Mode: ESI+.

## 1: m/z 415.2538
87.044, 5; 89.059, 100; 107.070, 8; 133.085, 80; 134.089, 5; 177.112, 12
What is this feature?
Formula C18H38O10, ion [M+H]+. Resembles Nonaethylene glycol (OCCOCCOCCOCCOCCOCCOCCOCCOCCO) but not peak for peak; possibly an isomer. RT = 208 s.
Peak assignments: 177.112: C8H17O4+ | 133.085: C6H13O3+ | 107.070: C4H11O3+ | 89.059: C4H9O2+ | 87.044: C4H7O2+

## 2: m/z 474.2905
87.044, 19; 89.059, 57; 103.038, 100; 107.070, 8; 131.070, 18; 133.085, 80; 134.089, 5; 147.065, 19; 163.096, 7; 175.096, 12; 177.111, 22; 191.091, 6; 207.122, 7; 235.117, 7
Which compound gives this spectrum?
Likely formula C20H40O11 ([M+NH4]+, ion C20H44NO11+). Confidence 0.98. RT = 211 s.
Chance of each structure for C20H40O11 [M+NH4]+: CCOC(=O)COCCOCCOCCOCCOCCOCCOCCOCCO (in silico): 0.19 | not listed: 0.81
Peak assignments: 235.117: C10H19O6+ | 207.122: C9H19O5+ | 191.091: C8H15O5+ | 177.111: C8H17O4+ | 175.096: C8H15O4+ | 163.096: C7H15O4+ | 147.065: C6H11O4+ | 133.085: C6H13O3+ | 131.070: C6H11O3+ | 107.070: C4H11O3+ | 103.038: C4H7O3+ | 89.059: C4H9O2+ | 87.044: C4H7O2+

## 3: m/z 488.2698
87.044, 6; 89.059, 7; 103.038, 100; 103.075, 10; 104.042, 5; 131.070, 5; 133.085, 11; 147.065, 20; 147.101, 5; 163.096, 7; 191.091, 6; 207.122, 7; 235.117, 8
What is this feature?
Likely formula C20H38O12 ([M+NH4]+, ion C20H42NO12+). Confidence 0.90. RT = 214 s.
Chance of each structure for C20H38O12 [M+NH4]+: CCOC(=O)COCCOCCOCCOCCOCCOCCOCCOCC(=O)O (in silico): 0.15 | COC(=O)CCOCCOCCOCCOCCOCCOCCOCCOCC(=O)O: 0.13 | COC(=O)COCCOCCOCCOCCOCCOCCOCCOCC(=O)OC: 0.04 | CC(=O)OCCOCCOCCOCCOCCOCCOCCOCCOCC(=O)O: 0.03 | not listed: 0.65
Peak assignments: 235.117: C10H19O6+ | 207.122: C9H19O5+ | 191.091: C8H15O5+ | 163.096: C7H15O4+ | 147.101: C7H15O3+ | 147.065: C6H11O4+ | 133.085: C6H13O3+ | 131.070: C6H11O3+ | 103.075: C5H11O2+ | 103.038: C4H7O3+ | 89.059: C4H9O2+ | 87.044: C4H7O2+

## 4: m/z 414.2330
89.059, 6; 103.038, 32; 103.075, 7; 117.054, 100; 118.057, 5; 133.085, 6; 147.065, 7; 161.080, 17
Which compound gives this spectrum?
Likely formula C17H32O10 ([M+NH4]+, ion C17H36NO10+). Confidence 0.96. RT = 225 s.
Chance of each structure for C17H32O10 [M+NH4]+: COC(=O)CCOCCOCCOCCOCCOCCOCC(=O)OC: 0.19 | COC(=O)CCOCCOCCOCCOCCOCCOCCC(=O)O: 0.09 | CCOC(=O)COCCOCCOCCOCCOCCOCC(=O)OC (in silico): 0.08 | not listed: 0.64
Peak assignments: 161.080: C7H13O4+ | 147.065: C6H11O4+ | 133.085: C6H13O3+ | 117.054: C5H9O3+ | 103.075: C5H11O2+ | 103.038: C4H7O3+ | 89.059: C4H9O2+

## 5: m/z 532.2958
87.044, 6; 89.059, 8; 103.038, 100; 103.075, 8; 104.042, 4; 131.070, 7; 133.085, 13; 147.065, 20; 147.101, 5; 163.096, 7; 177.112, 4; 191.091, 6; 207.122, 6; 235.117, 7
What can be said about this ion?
Likely formula C22H42O13 ([M+NH4]+, ion C22H46NO13+). Confidence 0.98. RT = 227 s.
Chance of each structure for C22H42O13 [M+NH4]+: COC(=O)CCOCCOCCOCCOCCOCCOCCOCCOCCOCC(=O)O: 0.21 | O=CCOCCOCCOCCOCCOCCOCCOCCOCCOCCOCC(=O)O: 0.18 | COC(=O)COCCOCCOCCOCCOCCOCCOCCOCCOCC(=O)OC: 0.06 | CC(=O)OCCOCCOCCOCCOCCOCCOCCOCCOCCOCC(=O)O: 0.06 | not listed: 0.49
Peak assignments: 235.117: C10H19O6+ | 207.122: C9H19O5+ | 191.091: C8H15O5+ | 177.112: C8H17O4+ | 163.096: C7H15O4+ | 147.101: C7H15O3+ | 147.065: C6H11O4+ | 133.085: C6H13O3+ | 131.070: C6H11O3+ | 103.075: C5H11O2+ | 103.038: C4H7O3+ | 89.059: C4H9O2+ | 87.044: C4H7O2+

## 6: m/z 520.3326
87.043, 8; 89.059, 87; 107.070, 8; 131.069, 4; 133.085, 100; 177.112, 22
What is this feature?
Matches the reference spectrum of undecaethylene glycol. Formula C22H46O12, ion [M+NH4]+, structure OCCOCCOCCOCCOCCOCCOCCOCCOCCOCCOCCO. RT = 231 s.
Peak assignments: 177.112: C8H17O4+ from *CCOCCOCCOCCO | 133.085: C6H13O3+ from *CCOCCOCCO | 131.069: C6H11O3+ | 89.059: C4H9O2+ from *CCOCCO | 87.043: C4H7O2+

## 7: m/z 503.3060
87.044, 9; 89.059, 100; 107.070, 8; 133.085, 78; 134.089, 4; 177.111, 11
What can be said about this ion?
[M+H]+ of undecaethylene glycol (C22H46O12); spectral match. OCCOCCOCCOCCOCCOCCOCCOCCOCCOCCOCCO. RT = 232 s.
Peak assignments: 177.111: C8H17O4+ from *CCOCCOCCOCCO | 133.085: C6H13O3+ from *CCOCCOCCO | 107.070: C4H11O3+ from *OCCOCCO | 89.059: C4H9O2+ from *CCOCCO | 87.044: C4H7O2+

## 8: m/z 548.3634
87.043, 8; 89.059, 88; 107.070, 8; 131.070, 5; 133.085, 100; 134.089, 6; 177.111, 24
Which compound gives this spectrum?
Likely formula C24H50O12 ([M+NH4]+, ion C24H54NO12+). Likely class: Organooxygen compounds. Confidence 0.95. RT = 232 s.
Chance of each structure for C24H50O12 [M+NH4]+: CCOCCOCCOCCOCCOCCOCCOCCOCCOCCOCCOCCO (in silico): 0.13 | not listed: 0.87
Peak assignments: 177.111: C8H17O4+ | 133.085: C6H13O3+ | 131.070: C6H11O3+ | 107.070: C4H11O3+ | 89.059: C4H9O2+ | 87.043: C4H7O2+

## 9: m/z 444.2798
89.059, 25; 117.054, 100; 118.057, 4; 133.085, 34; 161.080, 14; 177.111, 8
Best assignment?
Likely formula C19H38O10 ([M+NH4]+, ion C19H42NO10+). Confidence 0.95. RT = 236 s.
Chance of each structure for C19H38O10 [M+NH4]+: CCOC(=O)CCOCCOCCOCCOCCOCCOCCOCCO: 0.30 | CCOCCOCCOCCOCCOCCOCCOCCOCC(=O)OC: 0.22 | not listed: 0.48
Peak assignments: 177.111: C8H17O4+ | 161.080: C7H13O4+ | 133.085: C6H13O3+ | 117.054: C5H9O3+ | 89.059: C4H9O2+

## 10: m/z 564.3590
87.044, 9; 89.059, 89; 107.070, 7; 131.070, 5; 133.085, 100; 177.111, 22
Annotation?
Tentative: dodecaethylene glycol (C24H50O13, [M+NH4]+), OCCOCCOCCOCCOCCOCCOCCOCCOCCOCCOCCOCCO, or a close isomer. RT = 241 s.
Peak assignments: 177.111: C8H17O4+ | 133.085: C6H13O3+ | 131.070: C6H11O3+ | 89.059: C4H9O2+ | 87.044: C4H7O2+

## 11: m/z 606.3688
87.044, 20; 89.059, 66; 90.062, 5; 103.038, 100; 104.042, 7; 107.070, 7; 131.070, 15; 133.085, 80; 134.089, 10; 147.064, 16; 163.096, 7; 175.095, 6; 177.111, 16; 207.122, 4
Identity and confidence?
Likely formula C26H52O14 ([M+NH4]+, ion C26H56NO14+). Confidence 0.98. RT = 245 s.
Chance of each structure for C26H52O14 [M+NH4]+: CCOC(=O)COCCOCCOCCOCCOCCOCCOCCOCCOCCOCCOCCO (in silico): 0.11 | COC(=O)CCOCCOCCOCCOCCOCCOCCOCCOCCOCCOCCOCCO: 0.06 | not listed: 0.83
Peak assignments: 207.122: C9H19O5+ | 177.111: C8H17O4+ | 175.095: C8H15O4+ | 163.096: C7H15O4+ | 147.064: C6H11O4+ | 133.085: C6H13O3+ | 131.070: C6H11O3+ | 107.070: C4H11O3+ | 103.038: C4H7O3+ | 89.059: C4H9O2+ | 87.044: C4H7O2+

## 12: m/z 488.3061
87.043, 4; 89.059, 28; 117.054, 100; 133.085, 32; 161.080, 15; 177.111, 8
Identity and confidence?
Likely formula C21H42O11 ([M+NH4]+, ion C21H46NO11+). Likely class: Carboxylic acids and derivatives. Confidence 1.00. RT = 249 s.
Chance of each structure for C21H42O11 [M+NH4]+: CCOCCOCCOCCOCCOCCOCCOCCOCCOCC(=O)OC: 0.40 | CCOC(=O)CCOCCOCCOCCOCCOCCOCCOCCOCCO: 0.25 | not listed: 0.35
Peak assignments: 177.111: C8H17O4+ | 161.080: C7H13O4+ | 133.085: C6H13O3+ | 117.054: C5H9O3+ | 89.059: C4H9O2+ | 87.043: C4H7O2+

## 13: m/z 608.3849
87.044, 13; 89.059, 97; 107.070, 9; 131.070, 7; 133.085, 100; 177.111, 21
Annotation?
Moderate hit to HO-PEG13-OH, OCCOCCOCCOCCOCCOCCOCCOCCOCCOCCOCCOCCOCCO; C26H54O14 as [M+NH4]+. The formula is firmer than the structure. RT = 250 s.
Peak assignments: 177.111: C8H17O4+ | 133.085: C6H13O3+ | 89.059: C4H9O2+ | 87.044: C4H7O2+

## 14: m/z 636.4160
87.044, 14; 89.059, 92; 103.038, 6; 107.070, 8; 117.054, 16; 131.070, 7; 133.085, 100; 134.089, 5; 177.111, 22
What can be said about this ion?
Likely formula C28H58O14 ([M+NH4]+, ion C28H62NO14+). Likely class: Organooxygen compounds. Confidence 0.93. RT = 251 s.
Chance of each structure for C28H58O14 [M+NH4]+: CCOCCOCCOCCOCCOCCOCCOCCOCCOCCOCCOCCOCCOCCO: 0.19 | OCCOCCOCCOCCOCCOCCOCCCCOCCOCCOCCOCCOCCOCCO (in silico): 0.13 | not listed: 0.68
Peak assignments: 177.111: C8H17O4+ | 133.085: C6H13O3+ | 131.070: C6H11O3+ | 117.054: C5H9O3+ | 107.070: C4H11O3+ | 103.038: C4H7O3+ | 89.059: C4H9O2+ | 87.044: C4H7O2+

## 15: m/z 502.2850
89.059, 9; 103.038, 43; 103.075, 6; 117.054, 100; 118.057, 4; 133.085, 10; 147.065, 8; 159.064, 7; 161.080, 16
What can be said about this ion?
Likely formula C21H40O12 ([M+NH4]+, ion C21H44NO12+). Confidence 0.98. RT = 253 s.
Chance of each structure for C21H40O12 [M+NH4]+: COC(=O)CCOCCOCCOCCOCCOCCOCCOCCOCC(=O)OC: 0.12 | CCOC(=O)COCCOCCOCCOCCOCCOCCOCCOCC(=O)OC (in silico): 0.11 | COC(=O)CCOCCOCCOCCOCCOCCOCCOCCOCCC(=O)O: 0.06 | CCOC(=O)CCOCCOCCOCCOCCOCCOCCOCCOCC(=O)O: 0.04 | not listed: 0.67
Peak assignments: 161.080: C7H13O4+ | 159.064: C7H11O4+ | 147.065: C6H11O4+ | 133.085: C6H13O3+ | 117.054: C5H9O3+ | 103.075: C5H11O2+ | 103.038: C4H7O3+ | 89.059: C4H9O2+

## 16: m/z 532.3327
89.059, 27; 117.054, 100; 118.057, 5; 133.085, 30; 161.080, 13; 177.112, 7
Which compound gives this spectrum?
Likely formula C23H46O12 ([M+NH4]+, ion C23H50NO12+). Confidence 0.99. RT = 259 s.
Chance of each structure for C23H46O12 [M+NH4]+: CCOCCOCCOCCOCCOCCOCCOCCOCCOCCOCC(=O)OC: 0.30 | CCOC(=O)CCOCCOCCOCCOCCOCCOCCOCCOCCOCCO: 0.08 | not listed: 0.62
Peak assignments: 177.112: C8H17O4+ | 161.080: C7H13O4+ | 133.085: C6H13O3+ | 117.054: C5H9O3+ | 89.059: C4H9O2+

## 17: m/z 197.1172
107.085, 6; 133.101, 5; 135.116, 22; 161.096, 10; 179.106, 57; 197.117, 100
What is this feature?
Loliolide, C11H16O3, [M+H]+, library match (level 2). SMILES CC1(C)CC(O)CC2(C)OC(=O)C=C12. RT = 259 s.
Peak assignments: 197.117: C11H17O3+ precursor | 179.106: C11H15O2+ loss of H2O | 161.096: C11H13O+ loss of 2 H2O | 135.116: C10H15+ loss of CH2O3 | 133.101: C10H13+ loss of CH2O2 + H2O | 107.085: C8H11+ loss of C3H6O3

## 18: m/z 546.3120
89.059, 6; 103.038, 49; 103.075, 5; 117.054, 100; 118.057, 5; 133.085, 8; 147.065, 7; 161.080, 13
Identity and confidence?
Likely formula C23H44O13 ([M+NH4]+, ion C23H48NO13+). Confidence 0.99. RT = 264 s.
Chance of each structure for C23H44O13 [M+NH4]+: CCOC(=O)COCCOCCOCCOCCOCCOCCOCCOCCOCC(=O)OC (in silico): 0.13 | COC(=O)CCOCCOCCOCCOCCOCCOCCOCCOCCOCC(=O)OC: 0.08 | COC(=O)COCCOCCOCCOCCOCCOCCOCCOCCOCCOC(C)=O: 0.06 | CCOC(=O)CCOCCOCCOCCOCCOCCOCCOCCOCCOCC(=O)O: 0.04 | COC(=O)CCOCCOCCOCCOCCOCCOCCOCCOCCOCCC(=O)O: 0.03 | not listed: 0.66
Peak assignments: 161.080: C7H13O4+ | 147.065: C6H11O4+ | 133.085: C6H13O3+ | 117.054: C5H9O3+ | 103.075: C5H11O2+ | 103.038: C4H7O3+ | 89.059: C4H9O2+

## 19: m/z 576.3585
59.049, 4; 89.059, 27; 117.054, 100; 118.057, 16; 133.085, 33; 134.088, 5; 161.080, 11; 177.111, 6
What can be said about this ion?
Likely formula C25H50O13 ([M+NH4]+, ion C25H54NO13+). Confidence 0.99. RT = 269 s.
Chance of each structure for C25H50O13 [M+NH4]+: CCOCCOCCOCCOCCOCCOCCOCCOCCOCCOCCOCC(=O)OC: 0.29 | CCOC(=O)CCOCCOCCOCCOCCOCCOCCOCCOCCOCCOCCO: 0.06 | not listed: 0.65
Peak assignments: 177.111: C8H17O4+ | 161.080: C7H13O4+ | 133.085: C6H13O3+ | 117.054: C5H9O3+ | 89.059: C4H9O2+ | 59.049: C3H7O+

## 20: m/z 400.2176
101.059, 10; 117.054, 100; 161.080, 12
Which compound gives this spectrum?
Likely formula C16H30O10 ([M+NH4]+, ion C16H34NO10+). Confidence 0.98. RT = 274 s.
Chance of each structure for C16H30O10 [M+NH4]+: COC(=O)COCCOCCOCCOCCOCCOCC(=O)OC: 0.47 | O=C(O)CCOCCOCCOCCOCCOCCOCCC(=O)O: 0.04 | not listed: 0.49
Peak assignments: 161.080: C7H13O4+ | 117.054: C5H9O3+ | 101.059: C5H9O2+

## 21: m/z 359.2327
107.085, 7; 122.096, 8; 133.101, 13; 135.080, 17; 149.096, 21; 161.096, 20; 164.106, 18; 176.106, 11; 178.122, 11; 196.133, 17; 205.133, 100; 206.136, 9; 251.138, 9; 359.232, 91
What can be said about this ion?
Composition C21H31N2O3+; not identified further. Confidence 0.93. RT = 282 s.
Peak assignments: 359.232: C21H31N2O3+ precursor | 251.138: C13H19N2O3+ | 205.133: C12H17N2O+ | 196.133: C11H18NO2+ | 178.122: C11H16NO+ | 176.106: C11H14NO+ | 164.106: C10H14NO+ | 161.096: C11H13O+ | 149.096: C10H13O+ | 135.080: C9H11O+ | 133.101: C10H13+ | 122.096: C8H12N+ | 107.085: C8H11+

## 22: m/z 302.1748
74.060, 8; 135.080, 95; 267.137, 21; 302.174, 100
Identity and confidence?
Composition C18H24NO3+; not identified further. Confidence 1.00. RT = 300 s.
Peak assignments: 302.174: C18H24NO3+ precursor | 267.137: C18H19O2+ loss of H2O + NH3 | 135.080: C9H11O+ | 74.060: C3H8NO+

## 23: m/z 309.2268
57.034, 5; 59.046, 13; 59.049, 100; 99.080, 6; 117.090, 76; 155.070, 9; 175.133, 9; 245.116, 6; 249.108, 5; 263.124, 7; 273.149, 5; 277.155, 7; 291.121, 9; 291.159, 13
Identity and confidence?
Likely formula C15H32O6 ([M+H]+, ion C15H33O6+). Likely class: Organooxygen compounds. Confidence 0.94. RT = 300 s.
Chance of each structure for C15H32O6 [M+H]+: PPG (5), CC(O)COC(C)COC(C)COC(C)COC(C)CO: 0.30 | CC(O)COCC(C)OC(C)COCC(C)OC(C)CO: 0.06 | CC(O)COC(C)COCC(C)OCC(C)OCC(C)O: 0.05 | not listed: 0.59
Peak assignments: 175.133: C9H19O3+ | 155.070: C8H11O3+ | 117.090: C6H13O2+ | 99.080: C6H11O+ | 59.049: C3H7O+ | 57.034: C3H5O+

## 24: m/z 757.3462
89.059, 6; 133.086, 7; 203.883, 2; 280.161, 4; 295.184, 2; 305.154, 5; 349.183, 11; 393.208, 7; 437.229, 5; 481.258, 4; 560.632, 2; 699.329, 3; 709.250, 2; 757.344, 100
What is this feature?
No annotation. RT = 309 s

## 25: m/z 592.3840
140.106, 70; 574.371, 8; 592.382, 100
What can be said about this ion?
Composition C33H54NO8+; not identified further. Confidence 0.91. RT = 312 s.
Peak assignments: 592.382: C33H54NO8+ precursor | 574.371: C33H52NO7+ loss of H2O | 140.106: C8H14NO+

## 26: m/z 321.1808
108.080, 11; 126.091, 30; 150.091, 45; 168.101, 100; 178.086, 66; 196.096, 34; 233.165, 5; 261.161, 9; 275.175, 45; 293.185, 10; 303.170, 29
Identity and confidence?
Composition C17H25N2O4+; not identified further. Confidence 0.97. RT = 315 s.
Peak assignments: 293.185: C16H25N2O3+ loss of CO | 196.096: C10H14NO3+ | 178.086: C10H12NO2+ | 168.101: C9H14NO2+ | 150.091: C9H12NO+ | 126.091: C7H12NO+ | 108.080: C7H10N+

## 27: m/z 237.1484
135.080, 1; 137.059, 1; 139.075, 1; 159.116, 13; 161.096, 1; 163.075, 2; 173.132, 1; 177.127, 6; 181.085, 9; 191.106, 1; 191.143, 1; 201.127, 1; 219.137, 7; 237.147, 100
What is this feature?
Composition C14H21O3+; not identified further. Confidence 1.00. RT = 324 s.
Peak assignments: 237.147: C14H21O3+ precursor | 219.137: C14H19O2+ loss of H2O | 201.127: C14H17O+ loss of 2 H2O | 191.143: C13H19O+ loss of CH2O2 | 191.106: C12H15O2+ loss of C2H6O | 181.085: C10H13O3+ loss of C4H8 | 177.127: C12H17O+ loss of C2H4O2 | 173.132: C13H17+ loss of CH2O2 + H2O | 163.075: C10H11O2+ loss of C4H10O | 161.096: C11H13O+ loss of C3H8O2 | 159.116: C12H15+ loss of C2H6O3 | 139.075: C8H11O2+ loss of C6H10O | 137.059: C8H9O2+ | 135.080: C9H11O+

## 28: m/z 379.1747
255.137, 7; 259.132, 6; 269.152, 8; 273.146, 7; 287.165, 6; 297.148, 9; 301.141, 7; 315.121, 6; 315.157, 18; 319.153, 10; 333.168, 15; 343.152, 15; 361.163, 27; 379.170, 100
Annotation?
Unassigned. RT = 330 s

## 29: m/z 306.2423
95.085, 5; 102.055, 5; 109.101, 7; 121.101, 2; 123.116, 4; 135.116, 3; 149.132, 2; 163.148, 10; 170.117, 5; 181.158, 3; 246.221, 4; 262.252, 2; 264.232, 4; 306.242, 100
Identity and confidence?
Composition C19H32NO2+; not identified further. Confidence 0.99. RT = 332 s.
Peak assignments: 306.242: C19H32NO2+ precursor | 264.232: C17H30NO+ loss of C2H2O | 262.252: C18H32N+ loss of CO2 | 246.221: C17H28N+ loss of C2H4O2 | 181.158: C12H21O+ | 170.117: C9H16NO2+ | 163.148: C12H19+ | 149.132: C11H17+ | 135.116: C10H15+ | 123.116: C9H15+ | 121.101: C9H13+ | 109.101: C8H13+ | 102.055: C4H8NO2+ | 95.085: C7H11+

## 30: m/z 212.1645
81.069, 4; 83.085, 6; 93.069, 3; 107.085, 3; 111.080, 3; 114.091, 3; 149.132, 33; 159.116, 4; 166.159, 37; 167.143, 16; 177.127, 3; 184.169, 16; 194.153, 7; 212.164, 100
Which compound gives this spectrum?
Composition C12H22NO2+; not identified further. Confidence 1.00. RT = 345 s.
Peak assignments: 212.164: C12H22NO2+ precursor | 194.153: C12H20NO+ loss of H2O | 184.169: C11H22NO+ loss of CO | 177.127: C12H17O+ loss of H2O + NH3 | 167.143: C11H19O+ loss of CH3NO | 166.159: C11H20N+ loss of CH2O2 | 159.116: C12H15+ loss of 2 H2O + NH3 | 149.132: C11H17+ loss of CH5NO2 | 114.091: C6H12NO+ loss of C6H10O | 111.080: C7H11O+ | 107.085: C8H11+ | 93.069: C7H9+ | 83.085: C6H11+ | 81.069: C6H9+

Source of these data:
Source given for the study: environmental samples
Mass spectrometer: LTQ Orbitrap Elite
Preparation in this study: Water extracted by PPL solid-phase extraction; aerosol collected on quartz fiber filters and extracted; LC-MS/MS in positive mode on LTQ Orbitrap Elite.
Sample: material: seawater or river water; method: LC-MS/MS positive mode, LTQ Orbitrap Elite; extract: PPL solid-phase extraction; latitude and longitude as deposited: 32.58 N, 117.14 W; site: Imperial Beach; setting: pier ocean water
Data set: IB2020 Ocean-Air transport Non-targted MS/MS pos mode (partial)
Tags: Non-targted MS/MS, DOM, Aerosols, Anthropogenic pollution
